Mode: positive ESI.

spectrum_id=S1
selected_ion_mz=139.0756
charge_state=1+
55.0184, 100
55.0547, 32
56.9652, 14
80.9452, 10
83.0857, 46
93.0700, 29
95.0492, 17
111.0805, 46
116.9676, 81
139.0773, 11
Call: The ion is C8H11O2+. Eluted at 1.7 min.
Peak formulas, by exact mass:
  111.0805: C7H11O+ (CO lost)
  95.0492: C6H7O+ (C2H4O lost)
  93.0700: C7H9+ (CH2O2 lost)
  83.0857: C6H11+ (C2O2 lost)
  55.0547: C4H7+ (C4H4O2 lost)
  55.0184: C3H3O+ (C5H8O lost)

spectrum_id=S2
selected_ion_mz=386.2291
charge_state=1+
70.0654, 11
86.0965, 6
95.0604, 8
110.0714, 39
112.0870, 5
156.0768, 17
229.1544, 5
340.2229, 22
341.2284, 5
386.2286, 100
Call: Tentative composition C18H32N3O6+. Class: Carboxylic acids and derivatives. Eluted at 1.7 min.
Peak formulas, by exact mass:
  386.2286: C18H32N3O6+ (precursor)
  340.2229: C17H30N3O4+ (CH2O2 lost)
  229.1544: C11H21N2O3+
  156.0768: C6H10N3O2+
  112.0870: C5H10N3+
  110.0714: C5H8N3+
  95.0604: C5H7N2+
  86.0965: C5H12N+
  70.0654: C4H8N+

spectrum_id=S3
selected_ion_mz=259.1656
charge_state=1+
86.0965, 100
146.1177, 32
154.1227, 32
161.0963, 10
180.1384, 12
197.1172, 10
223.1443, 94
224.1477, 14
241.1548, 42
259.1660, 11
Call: Tentative composition C12H23N2O4+. Eluted at 2.7 min.
Peak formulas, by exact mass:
  259.1660: C12H23N2O4+ (precursor)
  241.1548: C12H21N2O3+ (H2O lost)
  223.1443: C12H19N2O2+ (2 H2O lost)
  197.1172: C11H17O3+ (CH6N2O lost)
  180.1384: C11H18NO+ (CH5NO3 lost)
  161.0963: C11H13O+ (CH10N2O3 lost)
  154.1227: C9H16NO+
  146.1177: C7H16NO2+
  86.0965: C5H12N+

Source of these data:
Organism or sample type: Mus musculus
MS platform: Q-Exactive
Preparation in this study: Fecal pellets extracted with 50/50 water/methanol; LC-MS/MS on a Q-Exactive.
Medium: high-fat diet
Dose: 4 weeks
Latitude and longitude as deposited: 32.84 N, 117.26 W
Cage: 12
Time: collection 3
Treatment: room air control
Setting: On counter
Extract: 50/50 water/methanol
Material: feces
Genotype: LDLR knockout
Project: Mouse Fecal Metabolites
Keywords: Mouse, Fecal, Feces
